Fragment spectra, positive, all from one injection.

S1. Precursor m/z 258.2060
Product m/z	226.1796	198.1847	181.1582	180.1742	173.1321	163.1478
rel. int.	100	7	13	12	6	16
ion	C13H24NO2+ loss of CH4O	C12H24NO+ loss of C2H4O2	C12H21O+ loss of C2H7NO2	C12H22N+ loss of C2H6O3	C13H17+ loss of CH11NO3	C12H19+ loss of C2H9NO3
What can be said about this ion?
Likely formula C14H27NO3 ([M+H]+, ion C14H28NO3+). Class: Fatty Acyls. (p = 0.97). Observed at 484 s.
Candidates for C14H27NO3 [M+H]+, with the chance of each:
0.09 COC(=O)CCCCCCCCCCCC(N)=O (in silico)
0.03 14-amino-14-oxotetradecanoic acid, NC(=O)CCCCCCCCCCCCC(=O)O (in silico)
0.88 not listed

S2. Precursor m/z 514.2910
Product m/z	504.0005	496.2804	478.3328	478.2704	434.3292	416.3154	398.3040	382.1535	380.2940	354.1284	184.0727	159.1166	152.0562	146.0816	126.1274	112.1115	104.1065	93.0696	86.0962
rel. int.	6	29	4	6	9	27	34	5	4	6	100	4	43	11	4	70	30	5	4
ion	-	C26H43NO6P+ loss of H2O	-	C26H41NO5P+ loss of 2 H2O	-	C26H42NO3+ loss of H3PO4	-	-	-	-	C5H15NO4P+	C12H15+	-	C6H12NO3+	C8H16N+	C7H14N+	C5H14NO+	C7H9+	C5H12N+
Identity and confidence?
lysophosphatidylcholine; LPC 18:5; C26H44NO7P; [M+H]+. Observed at 496 s.

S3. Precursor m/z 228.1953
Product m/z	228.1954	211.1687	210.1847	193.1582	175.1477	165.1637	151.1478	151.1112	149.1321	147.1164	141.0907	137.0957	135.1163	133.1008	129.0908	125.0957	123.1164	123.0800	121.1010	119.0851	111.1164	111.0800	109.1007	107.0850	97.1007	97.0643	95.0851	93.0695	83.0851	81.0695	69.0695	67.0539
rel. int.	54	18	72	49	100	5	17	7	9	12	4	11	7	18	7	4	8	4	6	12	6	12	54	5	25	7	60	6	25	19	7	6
ion	precursor	C13H23O2+ loss of NH3	C13H24NO+ loss of H2O	C13H21O+ loss of H2O + NH3	C13H19+ loss of 2 H2O + NH3	C12H21+ loss of CH5NO2	C11H19+ loss of C2H7NO2	C10H15O+ loss of C3H11NO	C11H17+ loss of C2H9NO2	C11H15+ loss of C2H11NO2	C8H13O2+ loss of C5H13N	-	C10H15+ loss of C3H11NO2	C10H13+ loss of C3H13NO2	C7H13O2+ loss of C6H13N	C8H13O+	C9H15+	C8H11O+	C9H13+	C9H11+	C8H15+	C7H11O+	C8H13+	C8H11+	C7H13+	C6H9O+	C7H11+	C7H9+	C6H11+	C6H9+	C5H9+	C5H7+
Identity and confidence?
Ion formula C13H26NO2+; adduct and structure open. Class: Fatty Acyls. (p = 1.00). Observed at 500 s.

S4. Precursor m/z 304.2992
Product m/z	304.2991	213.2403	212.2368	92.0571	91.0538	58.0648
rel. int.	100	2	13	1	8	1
ion	precursor	-	C14H30N+ loss of C7H8	-	C7H7+	C3H8N+
What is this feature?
[M]+ of C21H38N: Benzododecinium, CCCCCCCCCCCC[N+](C)(C)Cc1ccccc1, or an isomer much like it. Class: Benzene and substituted derivatives. (p = 0.97). Observed at 531 s.
Candidates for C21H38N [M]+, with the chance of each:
0.97 Benzododecinium, CCCCCCCCCCCC[N+](C)(C)Cc1ccccc1
0.03 not listed

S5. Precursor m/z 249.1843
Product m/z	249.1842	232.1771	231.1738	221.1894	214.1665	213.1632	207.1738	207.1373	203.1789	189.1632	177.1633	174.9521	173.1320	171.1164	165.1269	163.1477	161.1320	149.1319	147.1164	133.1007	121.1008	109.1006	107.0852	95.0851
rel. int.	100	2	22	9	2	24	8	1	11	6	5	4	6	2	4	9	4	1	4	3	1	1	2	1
ion	precursor	-	C16H23O+ loss of H2O	C15H25O+ loss of CO	-	C16H21+ loss of 2 H2O	C14H23O+ loss of C2H2O	C13H19O2+ loss of C3H6	C15H23+ loss of CH2O2	C14H21+ loss of C2H4O2	C13H21+ loss of C3H4O2	-	C13H17+ loss of C3H8O2	C13H15+ loss of C3H10O2	C11H17O+ loss of C5H8O	C12H19+ loss of C4H6O2	C12H17+ loss of C4H8O2	C11H17+	C11H15+	C10H13+	C9H13+	C8H13+	C8H11+	C7H11+
What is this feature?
Likely formula C16H24O2 ([M+H]+, ion C16H25O2+). (p = 0.76). Observed at 534 s.

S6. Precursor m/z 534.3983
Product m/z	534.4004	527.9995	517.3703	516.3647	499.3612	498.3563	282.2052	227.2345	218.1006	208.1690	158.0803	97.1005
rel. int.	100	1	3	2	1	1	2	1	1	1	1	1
ion	precursor	-	C28H53O8+ loss of NH3	-	C28H51O7+ loss of H2O + NH3	-	C16H28NO3+	-	C9H16NO5+	C13H22NO+	C7H12NO3+	C7H13+
Identity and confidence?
Level 4: C28H56NO8+. Observed at 556 s.

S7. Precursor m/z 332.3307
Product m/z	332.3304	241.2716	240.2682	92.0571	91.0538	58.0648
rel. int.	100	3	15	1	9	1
ion	precursor	-	C16H34N+ loss of C7H8	-	C7H7+	C3H8N+
Best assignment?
[M]+ of C23H42N: Benzyl-dimethyl-tetradecylammonium, CCCCCCCCCCCCCC[N+](C)(C)Cc1ccccc1, or an isomer much like it. Class: Benzene and substituted derivatives. (p = 0.96). Observed at 557 s.
Candidates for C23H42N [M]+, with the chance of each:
0.96 Benzyl-dimethyl-tetradecylammonium, CCCCCCCCCCCCCC[N+](C)(C)Cc1ccccc1
0.04 not listed

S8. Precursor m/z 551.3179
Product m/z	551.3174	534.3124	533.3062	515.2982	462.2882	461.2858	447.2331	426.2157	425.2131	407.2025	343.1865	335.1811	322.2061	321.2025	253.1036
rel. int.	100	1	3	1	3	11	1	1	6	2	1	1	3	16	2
ion	precursor	-	C28H46NaO8+ loss of H2O	-	-	C25H42NaO6+ loss of C3H6O3	C23H36NaO7+	-	C20H34NaO8+	C20H32NaO7+	C19H28NaO4+	C17H28NaO5+	-	C17H30NaO4+	C11H18NaO5+
What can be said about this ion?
Likely formula C28H48O9 ([M+Na]+, ion C28H48NaO9+). (p = 0.97). Observed at 560 s.

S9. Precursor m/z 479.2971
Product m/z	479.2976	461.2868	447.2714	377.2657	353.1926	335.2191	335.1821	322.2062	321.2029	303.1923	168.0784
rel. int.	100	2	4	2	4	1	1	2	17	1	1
ion	precursor	C25H42NaO6+ loss of H2O	C24H40NaO6+ loss of CH4O	C21H38NaO4+	C17H30NaO6+	C18H32NaO4+	C17H28NaO5+	-	C17H30NaO4+	C17H28NaO3+	-
What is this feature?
Likely formula C25H44O7 ([M+Na]+, ion C25H44NaO7+). (p = 0.96). Observed at 563 s.

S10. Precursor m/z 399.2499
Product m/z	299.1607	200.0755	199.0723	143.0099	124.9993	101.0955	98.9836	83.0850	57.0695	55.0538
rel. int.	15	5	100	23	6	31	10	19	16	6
ion	C12H28O6P+	-	C6H16O5P+	C2H8O5P+	C2H6O4P+	C6H13O+	H4O4P+	C6H11+	C4H9+	-
What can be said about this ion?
[M+H]+, C18H39O7P, CCCCOCCOP(=O)(OCCOCCCC)OCCOCCCC, Tri(butoxyethyl)phosphate [level 2]. (Organic acids and derivatives > Organic phosphoric acids and derivatives). Observed at 578 s.

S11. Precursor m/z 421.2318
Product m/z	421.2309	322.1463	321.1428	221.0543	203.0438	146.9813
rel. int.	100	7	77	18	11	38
ion	precursor	-	C12H27NaO6P+	C6H15NaO5P+	C6H13NaO4P+	C2H5NaO4P+
Which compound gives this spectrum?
Likely formula C18H39O7P ([M+Na]+, ion C18H39NaO7P+). Class: Organic phosphoric acids and derivatives. (p = 1.00). Observed at 578 s.
Candidates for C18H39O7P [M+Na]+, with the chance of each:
0.17 Tri(butoxyethyl)phosphate, CCCCOCCOP(=O)(OCCOCCCC)OCCOCCCC
0.83 not listed

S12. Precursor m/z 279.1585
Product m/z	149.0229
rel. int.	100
ion	C8H5O3+
Annotation?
[M+H]+, C16H22O4, CCCCOC(=O)c1ccccc1C(=O)OCCCC, Dibutyl phthalate [level 2] A positional isomer or stereoisomer could give the same spectrum. Observed at 590 s.

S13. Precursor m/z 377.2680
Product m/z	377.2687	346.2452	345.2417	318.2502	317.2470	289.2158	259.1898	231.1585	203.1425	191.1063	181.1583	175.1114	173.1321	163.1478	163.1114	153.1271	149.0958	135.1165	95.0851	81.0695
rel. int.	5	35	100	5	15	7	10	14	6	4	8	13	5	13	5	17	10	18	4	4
ion	precursor	-	C22H33O3+ loss of CH4O	-	C21H33O2+ loss of C2H4O2	C19H29O2+ loss of C4H8O2	C14H27O4+	C12H23O4+	C14H19O+	C12H15O2+	C12H21O+	C12H15O+	C13H17+	C12H19+	C11H15O+	C10H17O+	C10H13O+	C10H15+	C7H11+	C6H9+
Annotation?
Likely formula C23H36O4 ([M+H]+, ion C23H37O4+). (p = 0.93). Observed at 652 s.

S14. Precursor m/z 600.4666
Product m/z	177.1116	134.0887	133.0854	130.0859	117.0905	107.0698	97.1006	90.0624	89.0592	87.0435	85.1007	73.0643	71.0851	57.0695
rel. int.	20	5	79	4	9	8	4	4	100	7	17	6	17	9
ion	C8H17O4+	-	C6H13O3+	-	C6H13O2+	C4H11O3+	C7H13+	-	C4H9O2+	C4H7O2+	C6H13+	C4H9O+	C5H11+	C4H9+
Annotation?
Polidocanol, C30H62O10, [M+NH4]+, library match (level 2). SMILES O(CCOCCO)CCOCCOCCOCCOCCOCCOCCOCCCCCCCCCCCC Chain isomers are possible. Belongs to Organic oxygen compounds / Organooxygen compounds. Observed at 665 s.

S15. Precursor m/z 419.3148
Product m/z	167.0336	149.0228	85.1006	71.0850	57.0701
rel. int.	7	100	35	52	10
ion	C8H7O4+	C8H5O3+	C6H13+	C5H11+	C4H9+
Which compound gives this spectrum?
The ion is best explained as C26H43O4+. Observed at 701 s.

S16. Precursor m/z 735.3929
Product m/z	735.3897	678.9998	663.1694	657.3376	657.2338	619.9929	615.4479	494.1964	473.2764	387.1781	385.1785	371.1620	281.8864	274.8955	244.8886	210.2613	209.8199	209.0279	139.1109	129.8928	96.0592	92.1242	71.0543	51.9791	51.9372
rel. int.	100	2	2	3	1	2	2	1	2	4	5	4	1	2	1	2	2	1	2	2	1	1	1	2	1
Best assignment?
No annotation. Observed at 716 s.

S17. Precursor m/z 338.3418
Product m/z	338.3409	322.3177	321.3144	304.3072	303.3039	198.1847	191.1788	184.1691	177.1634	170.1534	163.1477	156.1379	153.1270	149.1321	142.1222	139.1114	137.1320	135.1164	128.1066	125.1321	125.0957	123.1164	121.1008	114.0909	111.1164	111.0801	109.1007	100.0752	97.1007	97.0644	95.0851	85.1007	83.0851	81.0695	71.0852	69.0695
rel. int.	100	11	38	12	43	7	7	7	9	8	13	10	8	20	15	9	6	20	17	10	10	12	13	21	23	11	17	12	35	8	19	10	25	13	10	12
ion	precursor	-	C22H41O+ loss of NH3	-	C22H39+ loss of H2O + NH3	C12H24NO+	-	C11H22NO+	C13H21+	C10H20NO+	C12H19+	C9H18NO+	C10H17O+	C11H17+	C8H16NO+	C9H15O+	C10H17+	C10H15+	C7H14NO+	C9H17+	C8H13O+	C9H15+	C9H13+	C6H12NO+	C8H15+	C7H11O+	C8H13+	C5H10NO+	C7H13+	C6H9O+	C7H11+	C6H13+	C6H11+	C6H9+	C5H11+	C5H9+
Identity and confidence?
Likely formula C22H43NO ([M+H]+, ion C22H44NO+). Class: Fatty Acyls. (p = 0.99). Observed at 721 s.

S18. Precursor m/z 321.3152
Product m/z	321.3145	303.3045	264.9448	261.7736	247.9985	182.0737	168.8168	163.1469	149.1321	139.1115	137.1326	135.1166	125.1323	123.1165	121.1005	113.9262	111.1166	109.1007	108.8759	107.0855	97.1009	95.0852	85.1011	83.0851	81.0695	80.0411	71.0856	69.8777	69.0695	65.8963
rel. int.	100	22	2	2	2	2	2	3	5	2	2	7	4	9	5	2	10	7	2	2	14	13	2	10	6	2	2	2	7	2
ion	precursor	C22H39+ loss of H2O	-	-	-	-	-	C12H19+	C11H17+	C9H15O+	C10H17+	C10H15+	C9H17+	C9H15+	C9H13+	-	C8H15+	C8H13+	-	C8H11+	C7H13+	C7H11+	C6H13+	C6H11+	C6H9+	-	C5H11+	-	C5H9+	-
Identity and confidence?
Ion formula C22H41O+; adduct and structure open. (p = 1.00). Observed at 725 s.

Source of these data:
Mass spectrometer: Q Exactive
Study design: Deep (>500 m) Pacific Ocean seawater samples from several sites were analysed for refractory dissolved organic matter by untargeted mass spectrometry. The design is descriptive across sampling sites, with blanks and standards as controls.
This injection: run type: standard
Study: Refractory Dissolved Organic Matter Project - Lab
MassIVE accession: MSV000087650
